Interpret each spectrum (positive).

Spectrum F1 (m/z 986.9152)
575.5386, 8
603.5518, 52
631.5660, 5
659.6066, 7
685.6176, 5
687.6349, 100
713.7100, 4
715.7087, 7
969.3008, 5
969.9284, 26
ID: Best ion formula, uncertain: C63H120NO6+. RT = 29.5 min.
Fragment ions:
m/z 685.6176 C45H81O4+
m/z 687.6349 C45H83O4+

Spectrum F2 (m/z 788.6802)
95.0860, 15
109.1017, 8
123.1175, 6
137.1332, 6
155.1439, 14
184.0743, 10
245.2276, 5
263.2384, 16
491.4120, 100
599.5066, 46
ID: Level 3: TG 46:4 | C49H86O6 | [M+NH4]+. Sum composition; the individual chains are not resolved. RT = 25.7 min.
Fragment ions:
m/z 95.0860 C7H11+
m/z 109.1017 C8H13+
m/z 123.1175 C9H15+
m/z 137.1332 C10H17+
m/z 155.1439 C10H19O+
m/z 245.2276 C18H29+
m/z 263.2384 C18H31O+
m/z 491.4120 C31H55O4+
m/z 599.5066 C39H67O4+

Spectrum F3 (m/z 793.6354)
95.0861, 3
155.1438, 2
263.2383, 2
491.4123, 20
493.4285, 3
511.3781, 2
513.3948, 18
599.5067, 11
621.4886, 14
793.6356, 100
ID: Likely formula C49H86O6 ([M+Na]+, ion C49H86NaO6+). Likely class: Glycerolipids. Estimated probability 0.94. RT = 25.8 min.
Fragment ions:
m/z 95.0861 C7H11+
m/z 155.1438 C10H19O+
m/z 263.2383 C18H31O+
m/z 491.4123 C31H55O4+
m/z 493.4285 C31H57O4+
m/z 511.3781 C31H52NaO4+
m/z 513.3948 C31H54NaO4+
m/z 621.4886 C39H66NaO4+
m/z 793.6356 C49H86NaO6+ precursor

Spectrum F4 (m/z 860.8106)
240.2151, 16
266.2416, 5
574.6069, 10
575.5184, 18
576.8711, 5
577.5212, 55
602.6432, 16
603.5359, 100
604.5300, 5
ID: Best ion formula, uncertain: C55H106NO5+. RT = 28.9 min.
Fragment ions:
m/z 577.5212 C37H69O4+
m/z 603.5359 C39H71O4+

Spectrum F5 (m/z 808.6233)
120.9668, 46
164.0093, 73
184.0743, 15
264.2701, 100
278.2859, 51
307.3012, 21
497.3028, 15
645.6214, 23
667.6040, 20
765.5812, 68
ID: The ion is C45H88NNaO7P+. Likely class: Glycerophospholipids. Another ion of the same compound would help confirm this. Estimated probability 0.91. RT = 25.0 min.
Fragment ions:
m/z 164.0093 C2H8NNaO4P+
m/z 264.2701 C18H34N+
m/z 278.2859 C19H36N+
m/z 307.3012 C21H39O+
m/z 497.3028 C25H47NaO6P+
m/z 667.6040 C43H80NaO3+
m/z 765.5812 C43H83NaO7P+

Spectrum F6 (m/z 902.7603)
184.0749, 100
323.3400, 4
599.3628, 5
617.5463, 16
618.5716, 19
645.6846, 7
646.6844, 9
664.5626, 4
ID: PC 44:0, C52H104NO8P, [M+H]+; phosphatidylcholine by its class-specific fragments. RT = 26.7 min.
Fragment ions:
m/z 184.0749 C5H15NO4P+

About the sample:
Source: Homo sapiens
Mass spectrometer: LTQ Orbitrap Velos
Sample: time: 48 h; material: cells; treatment: viral protein NSP13 plasmid; strain: HEK293T
Title: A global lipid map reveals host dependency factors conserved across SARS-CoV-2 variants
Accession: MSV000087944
